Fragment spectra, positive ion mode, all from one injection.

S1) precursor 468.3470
**ABUNDANT [> 25 %]** 69.0705 [C5H9+] 74.0970 173.0962 [C12H13O+]
**LESS ABUNDANT [5–25 %]** 57.0706 [C4H9+] 81.0702 [C6H9+] 83.0861 [C6H11+] 95.0858 [C7H11+] 107.0857 [C8H11+] 109.1013 [C8H13+] 121.1008 125.1327 [C9H17+] 171.0804 [C12H11O+] 174.0991 189.0905 [C12H13O2+] 219.7617 267.1743 [C19H23O+] 283.1684 285.1850 [C19H25O2+] 409.3102 [C28H41O2+ loss of C2H5NO] 411.2113
**LOW ABUNDANCE [≤ 5 %]** 55.0548 [C4H7+] 75.1002 187.1110 227.1433 [C16H19O+] 239.1444 [C17H19O+]
Annotation: Composition C30H46NO3+; not identified further. Elutes at 8.1 min.

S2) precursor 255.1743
**ABUNDANT [> 25 %]** 213.1274 [C15H17O+ loss of C3H6] 255.1743 [C18H23O+ (precursor)]
**LESS ABUNDANT [5–25 %]** 171.0806 [C12H11O+ loss of C6H12] 185.1327 [C14H17+ loss of C4H6O] 195.1170 [C15H15+ loss of C3H8O] 198.1039 [C14H14O+•] 212.1196 [C15H16O+•] 214.1308
**LOW ABUNDANCE [≤ 5 %]** 185.0963 [C13H13O+ loss of C5H10] 223.1232
Annotation: Composition C18H23O+; not identified further. Elutes at 7.9 min.

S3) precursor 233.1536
**ABUNDANT [> 25 %]** 73.0291 [C3H5O2+] 173.1326 [C13H17+ loss of C2H4O2] 175.1482 [C13H19+ loss of C2H2O2] 191.1796
**LESS ABUNDANT [5–25 %]** 57.0706 [C4H9+] 69.0705 [C5H9+] 81.0704 [C6H9+] 91.0546 [C7H7+] 93.0706 [C7H9+] 95.0497 [C6H7O+] 95.0861 [C7H11+] 105.0703 [C8H9+] 107.0860 [C8H11+] 109.1016 [C8H13+] 119.0857 [C9H11+] 121.1012 131.0855 [C10H11+] 133.1012 135.1172 [C10H15+ loss of C5H6O2] 145.1011 [C11H13+ loss of C4H8O2] 147.1167 [C11H15+ loss of C4H6O2] 149.1324 [C11H17+ loss of C4H4O2] 151.0751 [C9H11O2+ loss of C6H10] 159.1156 161.1326 [C12H17+ loss of C3H4O2] 173.0948 174.1364 175.1122 [C12H15O+ loss of C3H6O] 176.1503 179.1071 [C11H15O2+ loss of C4H6] 188.0924 192.1818 193.0856 215.1433 [C15H19O+ loss of H2O] 217.1944 233.1539 [C15H21O2+ (precursor)]
Annotation: Composition C15H21O2+; not identified further. Elutes at 8.2 min.

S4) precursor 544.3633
**ABUNDANT [> 25 %]** 74.0970 [C4H12N+]
**LESS ABUNDANT [5–25 %]** 57.0706 [C4H9+] 140.0682 218.0970 [C16H12N+] 409.1976
Annotation: Composition C32H50NO6+; not identified further. Another ion of the same compound would help confirm this. Elutes at 8.3 min.

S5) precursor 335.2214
**ABUNDANT [> 25 %]** 95.0860 [C7H11+] 107.0858 [C8H11+] 109.1015 [C8H13+] 121.1014 133.1013 147.1169 [C11H15+] 159.1170 [C12H15+] 257.1893 275.2001
**LESS ABUNDANT [5–25 %]** 67.0548 [C5H7+] 69.0705 [C5H9+] 81.0705 [C6H9+] 83.0859 [C6H11+] 93.0703 [C7H9+] 105.0702 [C8H9+] 119.0860 [C9H11+] 123.1172 [C9H15+] 131.0857 [C10H11+] 135.1166 [C10H15+] 145.1012 [C11H13+] 149.1331 [C11H17+] 157.1008 161.1324 [C12H17+] 163.1121 [C11H15O+] 173.1328 [C13H17+] 181.1220 187.1481 193.1224 [C12H17O2+] 205.1591 213.1629 229.1945 259.2057 271.2055 [C19H27O+ loss of CH2O2 + H2O] 276.2028 277.2160 335.2195 [C20H31O4+ (precursor)]
Annotation: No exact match. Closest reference: FA 18:2;O3 ([M+H-2H2O]+ 293.2111), shifted by +42.0106 (+C2H2O). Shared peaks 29, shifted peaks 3. Ion formula C20H31O4+. The scaffold is a hypothesis. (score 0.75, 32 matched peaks). Elutes at 7.9 min.

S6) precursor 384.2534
**ABUNDANT [> 25 %]** 74.0970 [C4H12N+]
**LESS ABUNDANT [5–25 %]** 57.0706 [C4H9+] 75.1004 241.0863 [C15H13O3+]
Annotation: Best ion formula, uncertain: C24H34NO3+. Another ion of the same compound would help confirm this. Elutes at 8.0 min.

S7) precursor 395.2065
**ABUNDANT [> 25 %]** 121.1013 135.0805 [C9H11O+] 179.0702 [C10H11O3+] 361.2006
**LESS ABUNDANT [5–25 %]** 74.0970 93.0704 [C7H9+] 95.0495 [C6H7O+] 95.0860 [C7H11+] 107.0858 [C8H11+] 109.1015 [C8H13+] 119.0855 [C9H11+] 123.0806 [C8H11O+] 133.0650 [C9H9O+] 133.1011 135.1168 [C10H15+] 136.0839 145.1013 [C11H13+] 149.0960 [C10H13O+] 151.0753 [C9H11O2+] 161.0599 [C10H9O2+] 171.1165 [C13H15+] 173.1323 [C13H17+] 180.0758 181.0861 [C10H13O3+] 187.1478 [C14H19+] 193.0859 [C11H13O3+] 213.0755 [C10H13O5+] 257.1898 [C18H25O+] 283.1696 [C19H23O2+] 301.1799 [C19H25O3+ loss of C2H6O4] 317.2100 362.2036
**LOW ABUNDANCE [≤ 5 %]** 109.0651 [C7H9O+] 122.1048 159.1168 [C12H15+] 302.1830
Annotation: Ion C21H31O7+, likely [M+H]+ of C21H30O7; structure open. Elutes at 8.0 min.

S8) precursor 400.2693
**ABUNDANT [> 25 %]** 74.0970 95.0860 [C7H11+] 105.0702 [C8H9+] 119.0858 [C9H11+] 131.0855 [C10H11+] 133.1013 145.1012 [C11H13+] 147.1169 [C11H15+] 157.1012 [C12H13+] 159.1168 [C12H15+] 171.1165 [C13H15+] 173.1326 [C13H17+] 257.1901 [C18H25O+] 275.1999
**LESS ABUNDANT [5–25 %]** 55.0551 [C4H7+] 57.0707 [C4H9+] 69.0706 [C5H9+] 81.0704 [C6H9+] 83.0863 [C6H11+] 93.0702 [C7H9+] 97.1016 [C7H13+] 107.0856 [C8H11+] 109.1017 [C8H13+] 121.1017 135.1171 [C10H15+] 143.0859 [C11H11+] 149.0967 [C10H13O+] 161.1325 [C12H17+] 183.1169 [C14H15+] 213.1637 [C16H21+] 229.1946 239.1794 [C18H23+] 269.1904 [C19H25O+] 276.2040 287.2001 391.1799
Annotation: Composition C21H38NO6+; not identified further. Class: Prenol lipids. Elutes at 8.1 min.

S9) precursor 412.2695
**ABUNDANT [> 25 %]** 74.0970 147.1168 [C11H15+] 356.2562
**LESS ABUNDANT [5–25 %]** 57.0705 [C4H9+] 67.0547 [C5H7+] 81.0704 [C6H9+] 93.0702 [C7H9+] 95.0499 [C6H7O+] 95.0860 [C7H11+] 105.0702 [C8H9+] 107.0860 [C8H11+] 109.0650 [C7H9O+] 109.1015 [C8H13+] 119.0858 [C9H11+] 121.0651 [C8H9O+] 121.1013 122.0587 131.0851 [C10H11+] 133.1011 135.1170 [C10H15+] 143.0856 [C11H11+] 145.1015 [C11H13+] 147.0800 [C10H11O+] 157.1017 [C12H13+] 159.1170 [C12H15+] 161.0964 [C11H13O+] 161.1318 171.1165 [C13H15+] 175.1476 [C13H19+] 197.1320 [C15H17+] 199.1481 [C15H19+] 201.1630 211.1481 [C16H19+] 255.2095 301.2169 [C20H29O2+] 303.3302
Annotation: Composition C22H38NO6+; not identified further. Elutes at 8.4 min.

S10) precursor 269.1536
**ABUNDANT [> 25 %]** 199.1118 [C14H15O+ loss of C4H6O]
**LESS ABUNDANT [5–25 %]** 159.0805 [C11H11O+] 161.0962 [C11H13O+] 171.0806 [C12H11O+ loss of C6H10O] 171.1169 [C13H15+ loss of C5H6O2] 181.1014 [C14H13+ loss of C4H8O2] 185.1327 [C14H17+ loss of C4H4O2] 198.1039 [C14H14O+•] 200.1151 269.1538 [C18H21O2+ (precursor)]
**LOW ABUNDANCE [≤ 5 %]** 157.1013 [C12H13+] 183.1169 [C14H15+ loss of C4H6O2] 184.0882 225.1638 [C17H21+ loss of CO2]
Annotation: Composition C18H21O2+; not identified further. Elutes at 8.3 min.

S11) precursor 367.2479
**ABUNDANT [> 25 %]** 74.0970 95.0859 [C7H11+] 121.1013 147.1168 [C11H15+] 161.1325 [C12H17+] 163.1118 [C11H15O+] 173.1324 [C13H17+] 243.2105 [C18H27+] 271.2054 [C19H27O+ loss of C2H8O4] 275.2004 [C18H27O2+ loss of C3H8O3] 289.2160 [C19H29O2+ loss of C2H6O3] 329.2086
**LESS ABUNDANT [5–25 %]** 81.0705 [C6H9+] 83.0861 [C6H11+] 97.1014 [C7H13+] 105.0703 [C8H9+] 107.0858 [C8H11+] 109.1015 [C8H13+] 119.0858 [C9H11+] 123.1170 [C9H15+] 133.1012 135.1169 [C10H15+] 145.1010 [C11H13+] 159.1167 [C12H15+] 187.1479 [C14H19+] 191.1427 [C13H19O+] 207.1378 [C13H19O2+] 253.1949 [C19H25+] 257.1898 [C18H25O+] 272.2088 290.2194 299.2006 [C20H27O2+ loss of CH8O3] 307.2264 310.2133 311.1976 352.2245 [C20H32O5+•]
Annotation: Ion C21H35O5+, likely [M+H]+ of C21H34O5; structure open. Class: Prenol lipids. Elutes at 8.1 min.

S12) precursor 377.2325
**ABUNDANT [> 25 %]** 74.0971 95.0498 [C6H7O+] 105.0701 [C8H9+] 119.0858 [C9H11+] 123.0443 [C7H7O2+] 133.1012 135.1169 [C10H15+] 145.1013 [C11H13+] 159.1167 [C12H15+] 161.1325 [C12H17+] 175.1484 [C13H19+] 185.1323 [C14H17+] 203.1429 [C14H19O+]
**LESS ABUNDANT [5–25 %]** 71.0497 [C4H7O+] 81.0705 [C6H9+] 93.0703 [C7H9+] 95.0858 [C7H11+] 97.0652 [C6H9O+] 107.0859 [C8H11+] 109.1013 [C8H13+] 113.0600 [C6H9O2+] 121.1012 139.0752 [C8H11O2+] 143.0855 [C11H11+] 147.1170 [C11H15+] 157.1013 [C12H13+] 162.1361 163.1121 [C11H15O+] 173.1328 [C13H17+] 193.1589 [C13H21O+] 199.1485 [C15H19+] 204.1466 217.7790 221.1535 [C14H21O2+] 241.1588 [C17H21O+] 317.2107
Annotation: Composition C22H33O5+; not identified further. Elutes at 8.5 min.

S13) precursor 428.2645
**ABUNDANT [> 25 %]** 67.0549 [C5H7+] 74.0970 95.0497 [C6H7O+] 95.0859 [C7H11+] 109.1015 [C8H13+] 253.1952 [C19H25+] 299.2004 [C20H27O2+]
**LESS ABUNDANT [5–25 %]** 57.0705 [C4H9+] 69.0340 [C4H5O+] 81.0705 [C6H9+] 83.0496 [C5H7O+] 93.0701 [C7H9+] 105.0701 [C8H9+] 107.0857 [C8H11+] 109.0650 [C7H9O+] 119.0854 [C9H11+] 121.1011 133.1010 135.1161 143.0856 [C11H11+] 145.1008 [C11H13+] 147.1165 [C11H15+] 157.1006 [C12H13+] 159.1163 [C12H15+] 161.0957 [C11H13O+] 161.1320 [C12H17+] 171.1162 [C13H15+] 173.1330 [C13H17+] 175.1479 [C13H19+] 199.1480 [C15H19+] 203.1422 211.1477 [C16H19+] 225.1116 287.2011 [C19H27O2+] 387.2089 405.2090
Annotation: Composition C22H38NO7+; not identified further. Elutes at 8.0 min.

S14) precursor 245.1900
**ABUNDANT [> 25 %]** 81.0704 [C6H9+] 124.0871 147.1169 [C11H15+ loss of C6H10O] 159.1169 [C12H15+ loss of C5H10O] 185.1324 [C14H17+ loss of C3H8O] 245.1894 [C17H25O+ (precursor)]
**LESS ABUNDANT [5–25 %]** 69.0705 [C5H9+] 93.0701 [C7H9+] 95.0861 [C7H11+] 99.0808 [C6H11O+] 105.0701 [C8H9+] 107.0857 [C8H11+] 109.1013 [C8H13+] 119.0859 [C9H11+] 121.1011 123.0438 131.0856 [C10H11+] 133.1014 135.1171 [C10H15+] 143.0855 [C11H11+] 145.1014 [C11H13+] 148.1201 149.1321 [C11H17+ loss of C6H8O] 157.1015 [C12H13+ loss of C5H12O] 161.1327 [C12H17+ loss of C5H8O] 163.1114 [C11H15O+ loss of C6H10] 170.1090 171.1165 [C13H15+ loss of C4H10O] 173.1317 186.1377 187.1481 [C14H19+ loss of C3H6O] 199.1481 [C15H19+ loss of C2H6O] 201.1640 [C15H21+ loss of C2H4O] 217.1948 [C16H25+ loss of CO] 227.1793 [C17H23+ loss of H2O] 229.1943
Annotation: Composition C17H25O+; not identified further. Elutes at 8.2 min.

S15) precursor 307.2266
**ABUNDANT [> 25 %]** 55.0549 [C4H7+] 69.0706 [C5H9+] 81.0704 [C6H9+] 83.0860 [C6H11+] 93.0704 [C7H9+] 95.0860 [C7H11+] 97.1017 [C7H13+] 105.0702 [C8H9+] 107.0860 [C8H11+] 109.1014 [C8H13+] 119.0857 [C9H11+] 121.1014 123.1174 [C9H15+] 131.0858 [C10H11+] 133.1013 137.0964 [C9H13O+] 145.1012 [C11H13+] 147.1170 [C11H15+] 159.1168 [C12H15+] 161.1326 [C12H17+] 163.1119 [C11H15O+] 173.1329 [C13H17+] 191.1429 [C13H19O+] 207.1385 [C13H19O2+] 247.1692 [C16H23O2+ loss of C3H8O] 271.2055 [C19H27O+ loss of 2 H2O] 289.2162 [C19H29O2+ loss of H2O] 307.2263 [C19H31O3+ (precursor)]
**LESS ABUNDANT [5–25 %]** 125.0959 [C8H13O+] 135.1168 [C10H15+] 149.1329 [C11H17+] 165.0916 [C10H13O2+] 187.1488 [C14H19+] 193.1217 229.1591 [C16H21O+ loss of C3H10O2] 253.1947 [C19H25+ loss of 3 H2O]
Annotation: Composition C19H31O3+; not identified further. Co-elutes with S11, which gives this ion as a fragment: possibly formed in the source. Elutes at 8.1 min.

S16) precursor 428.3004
**ABUNDANT [> 25 %]** 74.0970 99.0810 [C6H11O+] 145.1015 [C11H13+] 147.1171 [C11H15+] 149.0961 [C10H13O+] 173.1321 [C13H17+] 269.1897 287.2002
**LESS ABUNDANT [5–25 %]** 62.9824 69.0705 [C5H9+] 73.0654 [C4H9O+] 81.0703 [C6H9+] 93.0703 [C7H9+] 95.0860 [C7H11+] 97.1014 [C7H13+] 107.0858 [C8H11+] 109.1014 [C8H13+] 119.0854 [C9H11+] 121.1012 131.0856 [C10H11+] 133.1010 135.1170 [C10H15+] 157.1011 [C12H13+] 159.1167 [C12H15+] 161.1319 [C12H17+] 163.1479 [C12H19+] 171.1168 [C13H15+] 183.1165 [C14H15+] 185.1325 [C14H17+] 187.1480 [C14H19+] 225.1642 [C17H21+] 241.1944 245.1903 251.1789 270.1926 405.2107
Annotation: Composition C23H42NO6+; not identified further. Elutes at 8.2 min.

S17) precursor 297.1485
**ABUNDANT [> 25 %]** 199.1119 [C14H15O+ loss of C5H6O2] 253.1616 253.1907 269.1529 269.1893
**LESS ABUNDANT [5–25 %]** 69.0703 [C5H9+] 81.0703 [C6H9+] 93.0701 [C7H9+] 95.0858 [C7H11+] 107.0857 [C8H11+] 131.0854 [C10H11+] 133.1010 145.1011 [C11H13+] 155.0854 [C12H11+] 159.1167 [C12H15+] 169.1008 [C13H13+] 171.1162 [C13H15+] 181.1006 [C14H13+] 183.1168 [C14H15+] 185.0956 [C13H13O+] 185.1331 [C14H17+] 197.1324 [C15H17+] 198.1034 [C14H14O+•] 200.1156 209.0950 209.1328 [C16H17+ loss of C3H4O3] 210.1022 211.1123 [C15H15O+ loss of C4H6O2] 211.1479 [C16H19+ loss of C3H2O3] 227.1056 239.1441 [C17H19O+ loss of C2H2O2] 251.1422 251.1792 270.1562 270.1927 297.1476 [C19H21O3+ (precursor)]
Annotation: Composition C19H21O3+; not identified further. May be an in-source fragment. Elutes at 8.3 min.

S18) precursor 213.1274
**ABUNDANT [> 25 %]** 198.1038 [C14H14O+•] 213.1273 [C15H17O+ (precursor)]
**LESS ABUNDANT [5–25 %]** 171.0806 [C12H11O+ loss of C3H6] 185.0960 [C13H13O+ loss of C2H4] 185.1325 [C14H17+ loss of CO] 195.1167 [C15H15+ loss of H2O] 199.1075
**LOW ABUNDANCE [≤ 5 %]** 74.0970 80.9481 143.0851 [C11H11+ loss of C4H6O] 157.1016 [C12H13+ loss of C3H4O] 171.1164 [C13H15+ loss of C2H2O] 172.0862 183.0801 [C13H11O+ loss of C2H6] 186.0990 186.1358
Annotation: Composition C15H17O+; not identified further. Elutes at 8.0 min.

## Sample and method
Source given for the study: environmental samples
Acquired on: Q Exactive HF
Preparation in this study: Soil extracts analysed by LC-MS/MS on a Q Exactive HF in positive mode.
Setting: forest
Method: positive mode LC-MS/MS, Q Exactive HF
Material: forest soil
Study: Tuebingen Forest Soil Meta-Metabolome
